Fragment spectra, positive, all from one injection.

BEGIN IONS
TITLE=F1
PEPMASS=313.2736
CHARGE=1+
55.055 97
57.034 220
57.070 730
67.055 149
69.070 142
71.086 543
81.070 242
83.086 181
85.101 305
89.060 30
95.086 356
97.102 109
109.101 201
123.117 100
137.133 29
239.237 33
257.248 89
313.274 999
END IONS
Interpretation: Ion formula C19H37O3+; adduct and structure open. Likely class: Glycerolipids. Estimated probability 1.00. Retention 8.4 min.
Peak assignments: m/z 313.274 precursor; m/z 257.248 C16H33O2+; m/z 239.237 C16H31O+; m/z 137.133 C10H17+; m/z 123.117 C9H15+; m/z 109.101 C8H13+; m/z 97.102 C7H13+; m/z 95.086 C7H11+; m/z 85.101 C6H13+; m/z 83.086 C6H11+; m/z 81.070 C6H9+; m/z 71.086 C5H11+; m/z 69.070 C5H9+; m/z 67.055 C5H7+; m/z 57.070 C4H9+; m/z 57.034 C3H5O+; m/z 55.055 C4H7+

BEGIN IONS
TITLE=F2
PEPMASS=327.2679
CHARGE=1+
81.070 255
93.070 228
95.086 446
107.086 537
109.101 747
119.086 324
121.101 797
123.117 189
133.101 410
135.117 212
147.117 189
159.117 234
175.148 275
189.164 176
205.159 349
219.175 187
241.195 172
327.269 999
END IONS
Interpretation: Ion formula C23H35O+; adduct and structure open. Estimated probability 0.99. Retention 9.1 min.
Peak assignments: m/z 327.269 precursor; m/z 241.195 C18H25+; m/z 219.175 C15H23O+; m/z 205.159 C14H21O+; m/z 189.164 C14H21+; m/z 175.148 C13H19+; m/z 159.117 C12H15+; m/z 147.117 C11H15+; m/z 135.117 C10H15+; m/z 133.101 C10H13+; m/z 123.117 C9H15+; m/z 121.101 C9H13+; m/z 119.086 C9H11+; m/z 109.101 C8H13+; m/z 107.086 C8H11+; m/z 95.086 C7H11+; m/z 93.070 C7H9+; m/z 81.070 C6H9+

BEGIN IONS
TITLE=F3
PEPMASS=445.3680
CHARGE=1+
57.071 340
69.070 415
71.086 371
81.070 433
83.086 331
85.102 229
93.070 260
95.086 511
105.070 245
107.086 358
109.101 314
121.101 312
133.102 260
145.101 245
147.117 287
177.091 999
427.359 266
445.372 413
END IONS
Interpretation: Ion formula C29H49O3+; adduct and structure open. Estimated probability 1.00. Retention 8.6 min.
Peak assignments: m/z 445.372 precursor; m/z 427.359 C29H47O2+; m/z 177.091 C11H13O2+; m/z 147.117 C11H15+; m/z 145.101 C11H13+; m/z 133.102 C10H13+; m/z 121.101 C9H13+; m/z 109.101 C8H13+; m/z 107.086 C8H11+; m/z 105.070 C8H9+; m/z 95.086 C7H11+; m/z 93.070 C7H9+; m/z 85.102 C6H13+; m/z 83.086 C6H11+; m/z 81.070 C6H9+; m/z 71.086 C5H11+; m/z 69.070 C5H9+; m/z 57.071 C4H9+

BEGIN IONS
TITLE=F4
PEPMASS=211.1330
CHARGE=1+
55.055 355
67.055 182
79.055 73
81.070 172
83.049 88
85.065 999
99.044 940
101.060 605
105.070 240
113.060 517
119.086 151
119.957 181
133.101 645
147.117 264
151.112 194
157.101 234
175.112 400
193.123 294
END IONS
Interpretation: Ion formula C12H19O3+; adduct and structure open. Estimated probability 1.00. Retention 9.5 min.
Peak assignments: m/z 193.123 C12H17O2+; m/z 175.112 C12H15O+; m/z 157.101 C12H13+; m/z 151.112 C10H15O+; m/z 147.117 C11H15+; m/z 133.101 C10H13+; m/z 119.086 C9H11+; m/z 113.060 C6H9O2+; m/z 105.070 C8H9+; m/z 101.060 C5H9O2+; m/z 99.044 C5H7O2+; m/z 85.065 C5H9O+; m/z 83.049 C5H7O+; m/z 81.070 C6H9+; m/z 79.055 C6H7+; m/z 67.055 C5H7+; m/z 55.055 C4H7+

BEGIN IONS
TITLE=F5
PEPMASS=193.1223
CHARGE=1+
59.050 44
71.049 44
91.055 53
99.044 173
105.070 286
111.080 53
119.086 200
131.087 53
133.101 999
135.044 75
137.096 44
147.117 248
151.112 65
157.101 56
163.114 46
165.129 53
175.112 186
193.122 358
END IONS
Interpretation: Ion formula C12H17O2+; adduct and structure open. Estimated probability 1.00. May be an in-source fragment of F4. Retention 9.5 min.
Peak assignments: m/z 193.122 precursor; m/z 175.112 C12H15O+; m/z 157.101 C12H13+; m/z 151.112 C10H15O+; m/z 147.117 C11H15+; m/z 137.096 C9H13O+; m/z 135.044 C8H7O2+; m/z 133.101 C10H13+; m/z 119.086 C9H11+; m/z 111.080 C7H11O+; m/z 105.070 C8H9+; m/z 99.044 C5H7O2+; m/z 91.055 C7H7+; m/z 71.049 C4H7O+; m/z 59.050 C3H7O+

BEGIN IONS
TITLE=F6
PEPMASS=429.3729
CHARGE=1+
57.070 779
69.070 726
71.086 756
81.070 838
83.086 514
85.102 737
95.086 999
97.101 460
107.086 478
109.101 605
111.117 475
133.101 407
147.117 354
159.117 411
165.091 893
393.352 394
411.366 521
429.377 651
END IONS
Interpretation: Unknown. Retention 8.9 min.

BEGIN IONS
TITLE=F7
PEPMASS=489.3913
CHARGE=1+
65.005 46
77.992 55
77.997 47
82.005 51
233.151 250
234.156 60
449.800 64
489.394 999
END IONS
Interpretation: Unassigned. Retention 9.3 min.

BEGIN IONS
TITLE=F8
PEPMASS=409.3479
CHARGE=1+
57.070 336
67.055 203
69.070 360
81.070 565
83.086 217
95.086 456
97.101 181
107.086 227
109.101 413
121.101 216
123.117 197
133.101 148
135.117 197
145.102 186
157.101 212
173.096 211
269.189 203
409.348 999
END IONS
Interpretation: Ion formula C29H45O+; adduct and structure open. Estimated probability 1.00. Retention 8.5 min.
Peak assignments: m/z 409.348 precursor; m/z 173.096 C12H13O+; m/z 157.101 C12H13+; m/z 145.102 C11H13+; m/z 135.117 C10H15+; m/z 133.101 C10H13+; m/z 123.117 C9H15+; m/z 121.101 C9H13+; m/z 109.101 C8H13+; m/z 107.086 C8H11+; m/z 97.101 C7H13+; m/z 95.086 C7H11+; m/z 83.086 C6H11+; m/z 81.070 C6H9+; m/z 69.070 C5H9+; m/z 67.055 C5H7+; m/z 57.070 C4H9+

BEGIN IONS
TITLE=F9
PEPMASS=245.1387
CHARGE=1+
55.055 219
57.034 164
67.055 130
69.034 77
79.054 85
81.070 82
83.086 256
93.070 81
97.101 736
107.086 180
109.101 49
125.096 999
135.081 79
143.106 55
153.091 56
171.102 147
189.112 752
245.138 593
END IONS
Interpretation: Ion formula C12H21O5+; adduct and structure open. Estimated probability 1.00. Retention 8.5 min.
Peak assignments: m/z 245.138 precursor; m/z 189.112 C9H17O4+; m/z 171.102 C9H15O3+; m/z 153.091 C9H13O2+; m/z 143.106 C8H15O2+; m/z 135.081 C9H11O+; m/z 125.096 C8H13O+; m/z 109.101 C8H13+; m/z 107.086 C8H11+; m/z 97.101 C7H13+; m/z 93.070 C7H9+; m/z 83.086 C6H11+; m/z 81.070 C6H9+; m/z 79.054 C6H7+; m/z 69.034 C4H5O+; m/z 67.055 C5H7+; m/z 57.034 C3H5O+; m/z 55.055 C4H7+

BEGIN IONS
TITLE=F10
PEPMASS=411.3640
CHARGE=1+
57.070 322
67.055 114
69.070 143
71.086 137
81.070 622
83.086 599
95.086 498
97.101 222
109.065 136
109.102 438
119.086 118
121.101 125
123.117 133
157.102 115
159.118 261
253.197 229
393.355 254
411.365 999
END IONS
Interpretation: Likely formula C29H46O ([M+H]+, ion C29H47O+). Likely class: Steroids and steroid derivatives. Estimated probability 0.77. Retention 9.0 min.
Candidates, with the chance of each: 16% Stigmasta-3,5-dien-7-one, CCC(CCC(C)C1CCC2C3C(=O)C=C4C=CCCC4(C)C3CCC12C)C(C)C as [M+H]+; 6% CCC(CCC(C)C1CCC2C3C(=O)C=C4CC(O)CCC4(C)C3CCC12C)C(C)C as [M+H-H2O]+; 4% Stigmasta-4,6-dien-3-one, CCC(CCC(C)C1CCC2C3C=CC4=CC(=O)CCC4(C)C3CCC12C)C(C)C as [M+H]+; 74% none of these
Peak assignments: m/z 411.365 precursor; m/z 253.197 C19H25+; m/z 159.118 C12H15+; m/z 157.102 C12H13+; m/z 123.117 C9H15+; m/z 121.101 C9H13+; m/z 119.086 C9H11+; m/z 109.102 C8H13+; m/z 109.065 C7H9O+; m/z 97.101 C7H13+; m/z 95.086 C7H11+; m/z 83.086 C6H11+; m/z 81.070 C6H9+; m/z 71.086 C5H11+; m/z 69.070 C5H9+; m/z 67.055 C5H7+; m/z 57.070 C4H9+

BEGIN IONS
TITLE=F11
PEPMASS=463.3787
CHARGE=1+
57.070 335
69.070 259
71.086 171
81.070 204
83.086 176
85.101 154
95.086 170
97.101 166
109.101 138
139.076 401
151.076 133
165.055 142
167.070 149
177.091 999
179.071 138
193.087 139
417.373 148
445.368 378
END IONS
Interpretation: Ion formula C29H51O4+; adduct and structure open. Estimated probability 0.99. Retention 8.5 min.
Peak assignments: m/z 445.368 C29H49O3+; m/z 417.373 C28H49O2+; m/z 193.087 C11H13O3+; m/z 179.071 C10H11O3+; m/z 177.091 C11H13O2+; m/z 167.070 C9H11O3+; m/z 165.055 C9H9O3+; m/z 151.076 C9H11O2+; m/z 139.076 C8H11O2+; m/z 109.101 C8H13+; m/z 97.101 C7H13+; m/z 95.086 C7H11+; m/z 85.101 C6H13+; m/z 83.086 C6H11+; m/z 81.070 C6H9+; m/z 71.086 C5H11+; m/z 69.070 C5H9+; m/z 57.070 C4H9+

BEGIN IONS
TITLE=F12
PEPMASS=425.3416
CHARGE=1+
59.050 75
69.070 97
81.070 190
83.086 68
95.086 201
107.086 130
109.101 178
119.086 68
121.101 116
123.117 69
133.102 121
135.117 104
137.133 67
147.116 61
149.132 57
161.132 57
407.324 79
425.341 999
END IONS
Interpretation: Ion formula C29H45O2+; adduct and structure open. Estimated probability 0.90. Retention 8.8 min.
Peak assignments: m/z 425.341 precursor; m/z 161.132 C12H17+; m/z 149.132 C11H17+; m/z 147.116 C11H15+; m/z 137.133 C10H17+; m/z 135.117 C10H15+; m/z 133.102 C10H13+; m/z 123.117 C9H15+; m/z 121.101 C9H13+; m/z 119.086 C9H11+; m/z 109.101 C8H13+; m/z 107.086 C8H11+; m/z 95.086 C7H11+; m/z 83.086 C6H11+; m/z 81.070 C6H9+; m/z 69.070 C5H9+; m/z 59.050 C3H7O+

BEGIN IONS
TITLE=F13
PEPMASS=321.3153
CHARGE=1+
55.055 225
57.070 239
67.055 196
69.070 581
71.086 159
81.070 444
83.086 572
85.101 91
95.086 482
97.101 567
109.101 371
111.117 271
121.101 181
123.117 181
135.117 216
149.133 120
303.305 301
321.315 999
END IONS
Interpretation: Ion formula C22H41O+; adduct and structure open. Likely class: Fatty Acyls. Estimated probability 1.00. Retention 9.1 min.
Peak assignments: m/z 321.315 precursor; m/z 303.305 C22H39+; m/z 149.133 C11H17+; m/z 135.117 C10H15+; m/z 123.117 C9H15+; m/z 121.101 C9H13+; m/z 111.117 C8H15+; m/z 109.101 C8H13+; m/z 97.101 C7H13+; m/z 95.086 C7H11+; m/z 85.101 C6H13+; m/z 83.086 C6H11+; m/z 81.070 C6H9+; m/z 71.086 C5H11+; m/z 69.070 C5H9+; m/z 67.055 C5H7+; m/z 57.070 C4H9+; m/z 55.055 C4H7+

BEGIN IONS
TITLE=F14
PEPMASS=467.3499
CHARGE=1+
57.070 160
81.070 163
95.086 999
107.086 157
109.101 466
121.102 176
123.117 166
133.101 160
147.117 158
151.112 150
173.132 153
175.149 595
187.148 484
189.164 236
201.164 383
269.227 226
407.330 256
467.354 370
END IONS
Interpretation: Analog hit: methyl betulonate | C=C(C)C1CCC2(C(=O)OC)CCC3(C)C(CCC4C5(C)CCC(=O)C(C)(C)C5CCC43C)C12 | [M+H-H2O]+ | delta +15.9949 | +O. Ion formula C31H47O3+. The link is tentative. Retention 8.6 min.
Peak assignments: m/z 467.354 precursor; m/z 407.330 C29H43O+; m/z 201.164 C15H21+; m/z 189.164 C14H21+; m/z 187.148 C14H19+; m/z 175.149 C13H19+; m/z 173.132 C13H17+; m/z 151.112 C10H15O+; m/z 147.117 C11H15+; m/z 133.101 C10H13+; m/z 123.117 C9H15+; m/z 121.102 C9H13+; m/z 109.101 C8H13+; m/z 107.086 C8H11+; m/z 95.086 C7H11+; m/z 81.070 C6H9+

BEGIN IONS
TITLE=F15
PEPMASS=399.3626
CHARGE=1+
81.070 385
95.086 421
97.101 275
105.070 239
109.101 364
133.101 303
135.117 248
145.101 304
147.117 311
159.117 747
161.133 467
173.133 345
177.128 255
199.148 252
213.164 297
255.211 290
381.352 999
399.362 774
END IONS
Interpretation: Ion formula C28H47O+; adduct and structure open. Estimated probability 1.00. Retention 8.9 min.
Candidates, with the chance of each: 9% ergosta-5,7-dien-3betabeta-ol, CC(C)C(C)CCC(C)C1CCC2C3=CC=C4CC(O)CCC4(C)C3CCC21C as [M+H]+; 3% CC(C)C(C)CCC(C)C1CCC2C3C(O)C(O)C4CC(O)CCC4(C)C3CCC12C as [M+H-2H2O]+ (in silico); 88% none of these
Peak assignments: m/z 399.362 precursor; m/z 381.352 C28H45+; m/z 255.211 C19H27+; m/z 213.164 C16H21+; m/z 199.148 C15H19+; m/z 177.128 C12H17O+; m/z 173.133 C13H17+; m/z 161.133 C12H17+; m/z 159.117 C12H15+; m/z 147.117 C11H15+; m/z 145.101 C11H13+; m/z 135.117 C10H15+; m/z 133.101 C10H13+; m/z 109.101 C8H13+; m/z 105.070 C8H9+; m/z 97.101 C7H13+; m/z 95.086 C7H11+; m/z 81.070 C6H9+

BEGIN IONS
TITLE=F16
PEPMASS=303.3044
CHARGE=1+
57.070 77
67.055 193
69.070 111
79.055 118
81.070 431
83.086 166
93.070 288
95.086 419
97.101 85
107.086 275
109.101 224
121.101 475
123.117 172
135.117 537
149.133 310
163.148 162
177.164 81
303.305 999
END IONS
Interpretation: Ion formula C22H39+; adduct and structure open. May be an in-source fragment. Estimated probability 0.98. Retention 9.1 min.
Peak assignments: m/z 303.305 precursor; m/z 177.164 C13H21+; m/z 163.148 C12H19+; m/z 149.133 C11H17+; m/z 135.117 C10H15+; m/z 123.117 C9H15+; m/z 121.101 C9H13+; m/z 109.101 C8H13+; m/z 107.086 C8H11+; m/z 97.101 C7H13+; m/z 95.086 C7H11+; m/z 93.070 C7H9+; m/z 83.086 C6H11+; m/z 81.070 C6H9+; m/z 79.055 C6H7+; m/z 69.070 C5H9+; m/z 67.055 C5H7+; m/z 57.070 C4H9+

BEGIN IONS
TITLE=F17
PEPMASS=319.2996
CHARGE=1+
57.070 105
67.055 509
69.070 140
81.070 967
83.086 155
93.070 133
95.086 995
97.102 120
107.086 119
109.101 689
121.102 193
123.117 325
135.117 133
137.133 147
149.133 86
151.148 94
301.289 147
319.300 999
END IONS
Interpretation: Ion formula C22H39O+; adduct and structure open. Likely class: Fatty Acyls. Estimated probability 1.00. Retention 8.6 min.
Peak assignments: m/z 319.300 precursor; m/z 301.289 C22H37+; m/z 151.148 C11H19+; m/z 149.133 C11H17+; m/z 137.133 C10H17+; m/z 135.117 C10H15+; m/z 123.117 C9H15+; m/z 121.102 C9H13+; m/z 109.101 C8H13+; m/z 107.086 C8H11+; m/z 97.102 C7H13+; m/z 95.086 C7H11+; m/z 93.070 C7H9+; m/z 83.086 C6H11+; m/z 81.070 C6H9+; m/z 69.070 C5H9+; m/z 67.055 C5H7+; m/z 57.070 C4H9+

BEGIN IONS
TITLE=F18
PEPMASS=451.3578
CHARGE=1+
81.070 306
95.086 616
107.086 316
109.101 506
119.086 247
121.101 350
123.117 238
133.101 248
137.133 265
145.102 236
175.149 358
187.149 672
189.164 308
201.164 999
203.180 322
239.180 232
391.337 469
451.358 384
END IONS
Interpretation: C31H48O3, seen as [M+H-H2O]+. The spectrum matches methyl betulonate, C1(C)(C)C(=O)CCC2(C)C1CCC1(C)C2CCC2C3C(C(=C)C)CCC3(C(=O)OC)CCC21C (MSI level 2). Retention 8.7 min.
Peak assignments: m/z 451.358 precursor; m/z 391.337 C29H43+; m/z 239.180 C18H23+; m/z 203.180 C15H23+; m/z 201.164 C15H21+; m/z 189.164 C14H21+; m/z 187.149 C14H19+; m/z 175.149 C13H19+; m/z 145.102 C11H13+; m/z 137.133 C10H17+; m/z 133.101 C10H13+; m/z 123.117 C9H15+; m/z 121.101 C9H13+; m/z 119.086 C9H11+; m/z 109.101 C8H13+; m/z 107.086 C8H11+; m/z 95.086 C7H11+; m/z 81.070 C6H9+

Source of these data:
Organism: Homo sapiens
Mass spectrometer: Q Exactive
Run details: extract: 90% methanol; material: feces; method: C18 RP-UHPLC Q Exactive positive; swab type: S2
Dataset: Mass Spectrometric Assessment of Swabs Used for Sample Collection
